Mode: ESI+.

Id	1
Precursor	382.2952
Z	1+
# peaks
1. 60.081|27 = C3H10N+
2. 69.070|53 = C5H9+
3. 74.086|5
4. 81.070|20 = C6H9+
5. 83.086|6 = C6H11+
6. 85.029|84 = C4H5O2+
7. 86.096|9 = C5H12N+
8. 95.085|10 = C7H11+
9. 109.101|23 = C8H13+
10. 114.066|10
11. 121.101|8 = C9H13+
12. 123.117|29 = C9H15+
13. 147.116|5 = C11H15+
14. 162.113|6 = C7H16NO3+
15. 318.035|5
16. 382.295|100 = C22H40NO4+ (precursor)
-> Composition C22H40NO4+; not identified further. (p = 1.00). Elutes at 5.3 min.

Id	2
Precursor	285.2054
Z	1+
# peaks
1. 61.040|30
2. 67.054|10 = C5H7+
3. 69.070|13 = C5H9+
4. 81.070|11 = C6H9+
5. 85.029|57 = C4H5O2+
6. 86.096|7
7. 91.054|10 = C7H7+
8. 95.086|33 = C7H11+
9. 97.102|9 = C7H13+
10. 105.070|10 = C8H9+
11. 107.086|12 = C8H11+
12. 114.066|7
13. 119.085|16 = C9H11+
14. 121.101|8 = C9H13+
15. 123.117|10 = C9H15+
16. 132.970|7
17. 133.065|38 = C9H9O+
18. 133.101|27 = C10H13+
19. 137.132|9 = C10H17+
20. 147.117|12 = C11H15+
21. 151.111|11 = C10H15O+
22. 203.180|15 = C15H23+ (loss of CH6O4)
23. 205.159|9 = C14H21O+ (loss of C2H8O3)
24. 221.190|15 = C15H25O+ (loss of CH2O2 + H2O)
25. 231.175|8 = C16H23O+ (loss of 3 H2O)
26. 249.185|100 = C16H25O2+ (loss of 2 H2O)
27. 251.165|9
28. 267.195|15 = C16H27O3+ (loss of H2O)
-> C16H29O4+; most likely C16H28O4 as [M+H]+. No structure assigned. (p = 0.84). Elutes at 5.2 min.

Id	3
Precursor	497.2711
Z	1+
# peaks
1. 199.020|11 = C6H8NaO6+
2. 217.032|6 = C6H10NaO7+
3. 321.240|100 = C18H34NaO3+
4. 322.242|7
5. 497.274|13 = C24H42NaO9+ (precursor)
-> C24H42NaO9+; most likely C24H42O9 as [M+Na]+. No structure assigned. (p = 0.98). Elutes at 5.2 min.

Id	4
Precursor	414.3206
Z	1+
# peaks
1. 56.020|5
2. 67.054|7 = C5H7+
3. 69.070|7 = C5H9+
4. 81.070|14 = C6H9+
5. 95.085|34 = C7H11+
6. 97.101|11 = C7H13+
7. 109.102|10 = C8H13+
8. 119.086|100 = C9H11+
9. 211.207|14
10. 414.321|74 = C23H44NO5+ (precursor)
-> Composition C23H44NO5+; not identified further. (p = 1.00). Elutes at 5.6 min.

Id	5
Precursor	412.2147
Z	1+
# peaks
1. 76.022|9 = C2H6NS+
2. 91.054|4 = C7H7+
3. 105.070|4 = C8H9+
4. 118.032|12 = C4H8NOS+
5. 119.085|12 = C9H11+
6. 122.027|100 = C3H8NO2S+
7. 130.050|7 = C5H8NO3+
8. 133.101|8 = C10H13+
9. 146.027|9 = C5H8NO2S+
10. 164.037|42 = C5H10NO3S+
11. 189.163|13 = C14H21+
-> C21H34NO5S+; most likely C21H33NO5S as [M+H]+. No structure assigned. Class: Carboxylic acids and derivatives. (p = 0.93). Elutes at 5.7 min.
Candidates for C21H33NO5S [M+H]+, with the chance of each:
CCCCCCCC=CC=CC=CC(CC(=O)O)SCC(NC(C)=O)C(=O)O (in silico) 14%
CCCCCC=CC=CC=CC(CCCC(=O)O)SCC(NC(C)=O)C(=O)O (in silico) 3%
not listed 83%

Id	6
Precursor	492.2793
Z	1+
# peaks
1. 57.070|21 = C4H9+
2. 69.070|43 = C5H9+
3. 81.070|41 = C6H9+
4. 83.086|53 = C6H11+
5. 95.085|39 = C7H11+
6. 97.101|46 = C7H13+
7. 107.085|18 = C8H11+
8. 109.101|32 = C8H13+
9. 111.116|34 = C8H15+
10. 119.085|20 = C9H11+
11. 121.101|20 = C9H13+
12. 123.117|15 = C9H15+
13. 133.101|30 = C10H13+
14. 135.116|20 = C10H15+
15. 141.018|59 = C6H5O4+
16. 147.117|25 = C11H15+
17. 149.132|17 = C11H17+
18. 151.111|20 = C10H15O+
19. 161.132|25 = C12H17+
20. 165.127|18 = C11H17O+
21. 179.143|17 = C12H19O+
22. 217.195|24 = C16H25+
23. 235.206|46 = C16H27O+
24. 245.226|63 = C18H29+
25. 263.236|94 = C18H31O+
26. 281.210|87 = C17H29O3+
27. 281.246|51 = C18H33O2+
28. 299.221|100 = C17H31O4+
-> C23H42NO10+; most likely C23H38O10 as [M+NH4]+. No structure assigned. (p = 0.98). Elutes at 5.3 min.

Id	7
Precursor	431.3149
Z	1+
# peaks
1. 81.070|12 = C6H9+
2. 95.086|11 = C7H11+
3. 97.065|10 = C6H9O+
4. 107.086|4 = C8H11+
5. 109.101|17 = C8H13+
6. 133.065|100 = C9H9O+
7. 134.067|6
8. 177.128|10 = C12H17O+
9. 191.180|5 = C14H23+
10. 395.293|10 = C27H39O2+ (loss of 2 H2O)
11. 431.317|6 = C27H43O4+ (precursor)
-> Composition C27H43O4+; not identified further. (p = 0.93). Elutes at 5.3 min.

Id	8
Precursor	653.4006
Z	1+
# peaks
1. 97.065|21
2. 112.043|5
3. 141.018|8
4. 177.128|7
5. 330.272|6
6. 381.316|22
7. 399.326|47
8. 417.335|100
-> Unknown. Elutes at 5.4 min.

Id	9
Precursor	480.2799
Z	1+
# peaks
1. 81.070|6 = C6H9+
2. 107.085|13 = C8H11+
3. 109.101|46 = C8H13+
4. 123.117|7 = C9H15+
5. 133.101|52 = C10H13+
6. 141.127|23 = C9H17O+
7. 151.112|41 = C10H15O+
8. 169.122|100 = C10H17O2+
9. 170.126|6
10. 187.133|90 = C10H19O3+
11. 188.136|5
-> C22H42NO10+; most likely C22H38O10 as [M+NH4]+. No structure assigned. Class: Fatty Acyls. (p = 0.96). Elutes at 5.6 min.

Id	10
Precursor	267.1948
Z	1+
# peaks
1. 61.040|9
2. 67.054|6 = C5H7+
3. 69.070|26 = C5H9+
4. 81.070|22 = C6H9+
5. 93.070|11 = C7H9+
6. 95.086|13 = C7H11+
7. 105.070|11 = C8H9+
8. 107.086|11 = C8H11+
9. 109.065|6 = C7H9O+
10. 119.015|6
11. 119.085|13 = C9H11+
12. 121.101|8 = C9H13+
13. 133.101|33 = C10H13+
14. 139.075|7
15. 147.117|29 = C11H15+
16. 151.112|6 = C10H15O+
17. 152.070|6
18. 157.101|9
19. 165.128|7 = C11H17O+
20. 179.022|8
21. 203.178|22
22. 207.018|23
23. 207.176|7
24. 221.190|30 = C15H25O+ (loss of CH2O2)
25. 231.174|11 = C16H23O+ (loss of 2 H2O)
26. 249.184|100 = C16H25O2+ (loss of H2O)
27. 250.190|9
28. 267.195|84 = C16H27O3+ (precursor)
-> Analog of 3,4-Dimethyl-5-pentyl-2-furanpropanoic acid (CCCCCc1oc(CCC(=O)O)c(C)c1C); mass difference +28.0313, +C2H4. Ion C16H27O3+, neutral C16H26O3. Treat the relationship as a lead only. Elutes at 5.2 min.

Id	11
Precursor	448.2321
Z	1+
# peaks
1. 81.034|6 = C5H5O+
2. 133.065|100 = C9H9O+
3. 151.075|5 = C9H11O2+
4. 279.123|6 = C15H19O5+
5. 297.133|23 = C15H21O6+
6. 448.236|10 = C24H34NO7+ (precursor)
-> C24H34NO7+; most likely C24H30O7 as [M+NH4]+. No structure assigned. Class: Benzene and substituted derivatives. (p = 0.90). Elutes at 5.2 min.

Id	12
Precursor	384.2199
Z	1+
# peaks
1. 67.054|6 = C5H7+
2. 69.070|7 = C5H9+
3. 74.006|27 = C2H4NS+
4. 81.070|32 = C6H9+
5. 93.070|5 = C7H9+
6. 95.086|15 = C7H11+
7. 97.102|4 = C7H13+
8. 107.086|8 = C8H11+
9. 109.101|16 = C8H13+
10. 120.011|21 = C3H6NO2S+
11. 120.995|6 = C3H5O3S+
12. 121.101|16 = C9H13+
13. 123.117|14 = C9H15+
14. 138.022|15 = C3H8NO3S+
15. 149.132|7 = C11H17+
16. 162.022|100 = C5H8NO3S+
17. 180.032|8 = C5H10NO4S+
18. 298.330|4
-> C20H34NO4S+; most likely C20H33NO4S as [M+H]+. No structure assigned. (p = 0.96). Elutes at 5.5 min.

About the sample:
Sample origin: Homo sapiens
MS platform: Q Exactive
Sample: clinical group: no diabetes, overweight; method: C18 RP-UHPLC, positive mode, Q Exactive; material: urine
Project: IIN - Seed Urine Data
Repository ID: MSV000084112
